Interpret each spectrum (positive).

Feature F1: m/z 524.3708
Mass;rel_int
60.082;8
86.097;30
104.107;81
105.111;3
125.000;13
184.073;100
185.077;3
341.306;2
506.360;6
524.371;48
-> Level 3: LPC 18:0 | C26H54NO7P | [M+H]+. tR 137 s.
Peak formulas, by exact mass: 60.082 = C3H10N+; 86.097 = C5H12N+; 104.107 = C5H14NO+; 125.000 = C2H6O4P+; 184.073 = C5H15NO4P+; 506.360 = C26H53NO6P+ (H2O lost); 524.371 = C26H55NO7P+ precursor

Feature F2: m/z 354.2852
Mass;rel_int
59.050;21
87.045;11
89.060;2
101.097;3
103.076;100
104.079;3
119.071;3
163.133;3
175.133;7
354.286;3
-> Likely formula C17H36O6 ([M+NH4]+, ion C17H40NO6+). Class: Organooxygen compounds. tR 128 s.
Possible structures for C17H36O6 [M+NH4]+ (probability): CCCCOCCOCCOCOCCOCCOCCCC (0.42); not listed (0.58)
Peak formulas, by exact mass: 59.050 = C3H7O+; 87.045 = C4H7O2+; 103.076 = C5H11O2+; 175.133 = C9H19O3+ (C8H21NO3 lost); 354.286 = C17H40NO6+ precursor

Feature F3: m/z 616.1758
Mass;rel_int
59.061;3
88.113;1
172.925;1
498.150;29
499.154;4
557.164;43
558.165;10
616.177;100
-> Unassigned. tR 136 s.

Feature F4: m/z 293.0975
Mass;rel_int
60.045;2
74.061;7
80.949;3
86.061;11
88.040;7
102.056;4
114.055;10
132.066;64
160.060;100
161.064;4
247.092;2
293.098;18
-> [M+H]+, C10H16N2O8, C(=O)(O)CN(CCN(CC(=O)O)CC(=O)O)CC(=O)O, EDTA [level 2]. Belongs to Organic acids and derivatives / Carboxylic acids and derivatives. tR 134 s.
Peak formulas, by exact mass: 60.045 = C2H6NO+; 74.061 = C3H8NO+; 86.061 = C4H8NO+; 88.040 = C3H6NO2+; 102.056 = C4H8NO2+ (C6H9NO6 lost); 114.055 = C5H8NO2+ (C5H9NO6 lost); 132.066 = C5H10NO3+ (C5H7NO5 lost); 160.060 = C6H10NO4+ (piece *CCN(CC(=O)O)CC(=O)O); 247.092 = C9H15N2O6+ (CH2O2 lost); 293.098 = C10H17N2O8+ precursor

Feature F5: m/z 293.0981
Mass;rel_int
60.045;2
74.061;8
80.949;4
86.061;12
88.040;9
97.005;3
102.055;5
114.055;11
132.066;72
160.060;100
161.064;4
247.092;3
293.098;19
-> Neutral formula C10H16N2O8 ([M+H]+); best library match EDTA, SMILES O=C(O)CN(CCN(CC(=O)O)CC(=O)O)CC(=O)O. Class: Organic acids and derivatives > Carboxylic acids and derivatives. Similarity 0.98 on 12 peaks. tR 124 s.
Peak formulas, by exact mass: 60.045 = C2H6NO+; 74.061 = C3H8NO+; 86.061 = C4H8NO+; 88.040 = C3H6NO2+; 102.055 = C4H8NO2+ (C6H9NO6 lost); 114.055 = C5H8NO2+ (C5H9NO6 lost); 132.066 = C5H10NO3+ (C5H7NO5 lost); 160.060 = C6H10NO4+ (piece *CCN(CC(=O)O)CC(=O)O); 247.092 = C9H15N2O6+ (CH2O2 lost); 293.098 = C10H17N2O8+ precursor

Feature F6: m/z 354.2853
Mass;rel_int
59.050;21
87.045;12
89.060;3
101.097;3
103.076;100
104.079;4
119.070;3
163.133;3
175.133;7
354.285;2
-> Likely formula C17H36O6 ([M+NH4]+, ion C17H40NO6+). Class: Organooxygen compounds. tR 146 s.
Possible structures for C17H36O6 [M+NH4]+ (probability): CCCCOCCOCCOCOCCOCCOCCCC (0.42); not listed (0.58)
Peak formulas, by exact mass: 59.050 = C3H7O+; 87.045 = C4H7O2+; 103.076 = C5H11O2+; 175.133 = C9H19O3+ (C8H21NO3 lost); 354.285 = C17H40NO6+ precursor

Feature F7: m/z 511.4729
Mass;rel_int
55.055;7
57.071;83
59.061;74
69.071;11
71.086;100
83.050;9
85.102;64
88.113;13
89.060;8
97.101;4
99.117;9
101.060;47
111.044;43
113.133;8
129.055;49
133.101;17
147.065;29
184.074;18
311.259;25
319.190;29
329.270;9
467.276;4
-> Composition C32H63O4+; not identified further. Class: Fatty Acyls. tR 125 s.
Peak formulas, by exact mass: 55.055 = C4H7+; 57.071 = C4H9+; 69.071 = C5H9+; 71.086 = C5H11+; 83.050 = C5H7O+; 85.102 = C6H13+; 99.117 = C7H15+; 101.060 = C5H9O2+; 111.044 = C6H7O2+; 113.133 = C8H17+; 129.055 = C6H9O3+; 133.101 = C10H13+; 147.065 = C6H11O4+; 311.259 = C19H35O3+; 329.270 = C19H37O4+ (C13H26 lost)

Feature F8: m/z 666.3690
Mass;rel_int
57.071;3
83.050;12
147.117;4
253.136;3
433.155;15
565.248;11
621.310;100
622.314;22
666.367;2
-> Unassigned. tR 120 s.

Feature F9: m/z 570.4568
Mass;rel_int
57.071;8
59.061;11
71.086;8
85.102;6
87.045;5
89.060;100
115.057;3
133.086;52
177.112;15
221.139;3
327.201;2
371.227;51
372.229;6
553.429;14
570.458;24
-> Likely formula C29H60O9 ([M+NH4]+, ion C29H64NO9+). Class: Organooxygen compounds. tR 110 s.
Possible structures for C29H60O9 [M+NH4]+ (probability): CCCCCCCCCCCC(C)OCCOCCOCCOCCOCCOCCOCCOCCO (0.26); CCCCCCCCCCCCCOCCOCCOCCOCCOCCOCCOCCOCCO (0.14); CCCCCCCCCCC(CC)OCCOCCOCCOCCOCCOCCOCCOCCO (in silico) (0.04); CCCCCCC(CCCCCC)OCCOCCOCCOCCOCCOCCOCCOCCO (in silico) (0.03); not listed (0.53)
Peak formulas, by exact mass: 57.071 = C4H9+; 71.086 = C5H11+; 85.102 = C6H13+; 87.045 = C4H7O2+; 89.060 = C4H9O2+; 133.086 = C6H13O3+; 177.112 = C8H17O4+; 371.227 = C16H35O9+ (C13H29N lost); 570.458 = C29H64NO9+ precursor

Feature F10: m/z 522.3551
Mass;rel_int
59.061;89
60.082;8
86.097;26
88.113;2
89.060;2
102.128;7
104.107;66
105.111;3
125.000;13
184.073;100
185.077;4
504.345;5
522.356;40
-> [M+H]+ of LPC 18:1, C26H52NO7P (rule-based lipid annotation). tR 109 s.
Peak formulas, by exact mass: 60.082 = C3H10N+; 86.097 = C5H12N+; 102.128 = C6H16N+; 104.107 = C5H14NO+; 125.000 = C2H6O4P+; 184.073 = C5H15NO4P+; 504.345 = C26H51NO6P+ (H2O lost); 522.356 = C26H53NO7P+ precursor

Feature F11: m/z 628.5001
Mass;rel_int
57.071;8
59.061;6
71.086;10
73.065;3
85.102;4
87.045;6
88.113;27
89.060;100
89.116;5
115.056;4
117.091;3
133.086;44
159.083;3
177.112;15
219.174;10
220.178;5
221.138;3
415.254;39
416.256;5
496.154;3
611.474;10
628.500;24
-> Tentative composition C32H70NO10+. tR 126 s.
Peak formulas, by exact mass: 57.071 = C4H9+; 71.086 = C5H11+; 85.102 = C6H13+; 87.045 = C4H7O2+; 89.060 = C4H9O2+; 133.086 = C6H13O3+; 177.112 = C8H17O4+; 219.174 = C15H23O+; 415.254 = C18H39O10+; 611.474 = C32H67O10+ (NH3 lost); 628.500 = C32H70NO10+ precursor

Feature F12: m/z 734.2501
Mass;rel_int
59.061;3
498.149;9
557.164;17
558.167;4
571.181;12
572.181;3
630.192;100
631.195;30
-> Unassigned. tR 115 s.

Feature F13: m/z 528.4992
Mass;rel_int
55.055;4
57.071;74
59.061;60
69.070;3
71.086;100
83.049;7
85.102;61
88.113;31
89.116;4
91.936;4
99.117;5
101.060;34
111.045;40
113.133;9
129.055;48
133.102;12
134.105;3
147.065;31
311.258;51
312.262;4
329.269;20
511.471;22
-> Composition C32H66NO4+; not identified further. Class: Fatty Acyls. tR 147 s.
Peak formulas, by exact mass: 55.055 = C4H7+; 57.071 = C4H9+; 71.086 = C5H11+; 83.049 = C5H7O+; 85.102 = C6H13+; 99.117 = C7H15+; 101.060 = C5H9O2+; 111.045 = C6H7O2+; 113.133 = C8H17+; 129.055 = C6H9O3+; 133.102 = C10H13+; 147.065 = C6H11O4+; 329.269 = C19H37O4+ (C13H29N lost)

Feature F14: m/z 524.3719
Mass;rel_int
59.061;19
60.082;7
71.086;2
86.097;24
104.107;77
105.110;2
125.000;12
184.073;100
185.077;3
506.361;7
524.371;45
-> lysophosphatidylcholine; LPC 18:0; C26H54NO7P; [M+H]+. The spectrum gives chain length, not branching or attachment site. tR 146 s.
Peak formulas, by exact mass: 60.082 = C3H10N+; 86.097 = C5H12N+; 104.107 = C5H14NO+; 125.000 = C2H6O4P+; 184.073 = C5H15NO4P+; 506.361 = C26H53NO6P+ (H2O lost); 524.371 = C26H55NO7P+ precursor

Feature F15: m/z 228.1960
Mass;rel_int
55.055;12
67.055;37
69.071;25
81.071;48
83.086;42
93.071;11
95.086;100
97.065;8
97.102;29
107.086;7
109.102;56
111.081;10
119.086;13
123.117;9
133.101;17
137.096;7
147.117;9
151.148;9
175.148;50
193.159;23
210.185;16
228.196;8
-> Composition C13H26NO2+; not identified further. Class: Fatty Acyls. tR 149 s.
Peak formulas, by exact mass: 55.055 = C4H7+ (C9H19NO2 lost); 67.055 = C5H7+ (C8H19NO2 lost); 69.071 = C5H9+ (C8H17NO2 lost); 81.071 = C6H9+ (C7H17NO2 lost); 83.086 = C6H11+ (C7H15NO2 lost); 93.071 = C7H9+ (C6H17NO2 lost); 95.086 = C7H11+ (C6H15NO2 lost); 97.065 = C6H9O+ (C7H17NO lost); 97.102 = C7H13+ (C6H13NO2 lost); 107.086 = C8H11+ (C5H15NO2 lost); 109.102 = C8H13+ (C5H13NO2 lost); 111.081 = C7H11O+ (C6H15NO lost); 119.086 = C9H11+ (C4H15NO2 lost); 123.117 = C9H15+ (C4H11NO2 lost); 133.101 = C10H13+ (C3H13NO2 lost); 147.117 = C11H15+ (C2H11NO2 lost); 151.148 = C11H19+ (C2H7NO2 lost); 175.148 = C13H19+ (2 H2O + NH3 lost); 193.159 = C13H21O+ (H2O + NH3 lost); 210.185 = C13H24NO+ (H2O lost); 228.196 = C13H26NO2+ precursor

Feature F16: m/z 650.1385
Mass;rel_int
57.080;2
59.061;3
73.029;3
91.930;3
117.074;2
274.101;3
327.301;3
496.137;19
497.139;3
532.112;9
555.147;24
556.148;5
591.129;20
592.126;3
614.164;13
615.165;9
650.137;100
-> Precursor ion composition C33H22ClFN7O5+; no structure assigned. tR 153 s.
Peak formulas, by exact mass: 59.061 = C2H7N2+; 73.029 = C3H5O2+; 592.126 = C31H21ClN6O5+•; 614.164 = C33H21FN7O5+ (HCl lost); 615.165 = C33H22FN7O5+•; 650.137 = C33H22ClFN7O5+ precursor

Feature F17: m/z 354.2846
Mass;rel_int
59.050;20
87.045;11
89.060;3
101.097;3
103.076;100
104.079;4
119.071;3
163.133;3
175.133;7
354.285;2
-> Likely formula C17H36O6 ([M+NH4]+, ion C17H40NO6+). Class: Organooxygen compounds. tR 137 s.
Possible structures for C17H36O6 [M+NH4]+ (probability): CCCCOCCOCCOCOCCOCCOCCCC (0.42); not listed (0.58)
Peak formulas, by exact mass: 59.050 = C3H7O+; 87.045 = C4H7O2+; 103.076 = C5H11O2+; 175.133 = C9H19O3+ (C8H21NO3 lost); 354.285 = C17H40NO6+ precursor

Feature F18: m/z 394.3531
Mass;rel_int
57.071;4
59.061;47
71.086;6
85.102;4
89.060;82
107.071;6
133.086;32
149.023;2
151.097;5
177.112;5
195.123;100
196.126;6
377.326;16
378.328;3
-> Likely formula C21H44O5 ([M+NH4]+, ion C21H48NO5+). Class: Organooxygen compounds. tR 121 s.
Possible structures for C21H44O5 [M+NH4]+ (probability): 2-[2-[2-(2-tridecoxyethoxy)ethoxy]ethoxy]ethanol, CCCCCCCCCCCCCOCCOCCOCCOCCO (0.31); CCCCCCCCCCCC(C)OCCOCCOCCOCCO (in silico) (0.03); not listed (0.66)
Peak formulas, by exact mass: 57.071 = C4H9+; 71.086 = C5H11+; 107.071 = C4H11O3+; 151.097 = C6H15O4+; 195.123 = C8H19O5+ (C13H29N lost); 377.326 = C21H45O5+ (NH3 lost)

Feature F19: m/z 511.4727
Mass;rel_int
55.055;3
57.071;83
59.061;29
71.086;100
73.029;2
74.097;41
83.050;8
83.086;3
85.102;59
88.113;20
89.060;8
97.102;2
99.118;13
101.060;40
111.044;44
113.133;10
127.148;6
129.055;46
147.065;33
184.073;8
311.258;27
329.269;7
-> Composition C32H63O4+; not identified further. Class: Fatty Acyls. tR 146 s.
Peak formulas, by exact mass: 57.071 = C4H9+; 71.086 = C5H11+; 83.050 = C5H7O+; 85.102 = C6H13+; 99.118 = C7H15+; 101.060 = C5H9O2+; 111.044 = C6H7O2+; 113.133 = C8H17+; 127.148 = C9H19+; 129.055 = C6H9O3+; 147.065 = C6H11O4+; 311.258 = C19H35O3+; 329.269 = C19H37O4+ (C13H26 lost)

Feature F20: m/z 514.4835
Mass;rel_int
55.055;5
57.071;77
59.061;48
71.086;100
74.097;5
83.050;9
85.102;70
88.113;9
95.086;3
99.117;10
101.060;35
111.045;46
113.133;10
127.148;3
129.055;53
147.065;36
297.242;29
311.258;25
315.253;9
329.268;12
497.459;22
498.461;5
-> Likely formula C31H60O4 ([M+NH4]+, ion C31H64NO4+). Class: Fatty Acyls. tR 116 s.
Possible structures for C31H60O4 [M+NH4]+ (probability): 1-O-dodecyl 6-O-tridecyl hexanedioate, CCCCCCCCCCCCCOC(=O)CCCCC(=O)OCCCCCCCCCCCC (0.11); CC(C)CCCCCCCCCCOC(=O)CCCCC(=O)OCCCCCCCCCC(C)C (in silico) (0.04); not listed (0.85)
Peak formulas, by exact mass: 55.055 = C4H7+; 57.071 = C4H9+; 71.086 = C5H11+; 83.050 = C5H7O+; 85.102 = C6H13+; 99.117 = C7H15+; 101.060 = C5H9O2+; 111.045 = C6H7O2+; 113.133 = C8H17+; 129.055 = C6H9O3+; 147.065 = C6H11O4+; 315.253 = C18H35O4+ (C13H29N lost); 329.268 = C19H37O4+ (C12H27N lost); 497.459 = C31H61O4+ (NH3 lost)

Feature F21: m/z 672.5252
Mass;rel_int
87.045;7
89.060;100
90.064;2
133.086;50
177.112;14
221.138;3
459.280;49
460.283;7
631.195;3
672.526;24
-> Likely formula C34H70O11 ([M+NH4]+, ion C34H74NO11+). Class: Organooxygen compounds. tR 114 s.
Possible structures for C34H70O11 [M+NH4]+ (probability): CCCCCCCCCCCCCCOCCOCCOCCOCCOCCOCCOCCOCCOCCOCCO (0.28); CCCCCCCCCCCCC(C)OCCOCCOCCOCCOCCOCCOCCOCCOCCOCCO (in silico) (0.05); not listed (0.67)
Peak formulas, by exact mass: 87.045 = C4H7O2+; 89.060 = C4H9O2+; 133.086 = C6H13O3+; 177.112 = C8H17O4+; 459.280 = C20H43O11+; 672.526 = C34H74NO11+ precursor

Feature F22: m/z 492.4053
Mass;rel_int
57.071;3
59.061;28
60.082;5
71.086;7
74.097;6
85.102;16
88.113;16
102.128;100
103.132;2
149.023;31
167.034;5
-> Composition C30H54NO4+; not identified further. Class: Benzene and substituted derivatives. tR 145 s.
Peak formulas, by exact mass: 71.086 = C5H11+; 85.102 = C6H13+; 149.023 = C8H5O3+; 167.034 = C8H7O4+

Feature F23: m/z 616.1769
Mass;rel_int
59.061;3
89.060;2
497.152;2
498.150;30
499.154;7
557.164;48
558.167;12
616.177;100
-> Unassigned. tR 117 s.

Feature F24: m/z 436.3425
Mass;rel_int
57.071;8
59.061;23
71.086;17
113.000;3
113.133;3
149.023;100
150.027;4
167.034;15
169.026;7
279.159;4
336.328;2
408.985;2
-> Likely formula C26H42O4 ([M+NH4]+, ion C26H46NO4+). Class: Benzene and substituted derivatives. tR 121 s.
Peak formulas, by exact mass: 57.071 = C4H9+; 71.086 = C5H11+; 149.023 = C8H5O3+; 167.034 = C8H7O4+; 279.159 = C16H23O4+ (C10H23N lost)

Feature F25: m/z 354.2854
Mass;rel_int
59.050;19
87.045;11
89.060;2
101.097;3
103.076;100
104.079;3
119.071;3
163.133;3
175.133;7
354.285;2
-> Likely formula C17H36O6 ([M+NH4]+, ion C17H40NO6+). Class: Organooxygen compounds. tR 119 s.
Possible structures for C17H36O6 [M+NH4]+ (probability): CCCCOCCOCCOCOCCOCCOCCCC (0.42); not listed (0.58)
Peak formulas, by exact mass: 59.050 = C3H7O+; 87.045 = C4H7O2+; 103.076 = C5H11O2+; 175.133 = C9H19O3+ (C8H21NO3 lost); 354.285 = C17H40NO6+ precursor

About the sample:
Species: Homo sapiens
Study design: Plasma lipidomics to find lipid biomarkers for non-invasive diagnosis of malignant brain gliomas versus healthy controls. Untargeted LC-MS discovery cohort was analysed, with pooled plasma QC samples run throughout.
Extract: chloroform/methanol (2:1)
Material: plasma
Title: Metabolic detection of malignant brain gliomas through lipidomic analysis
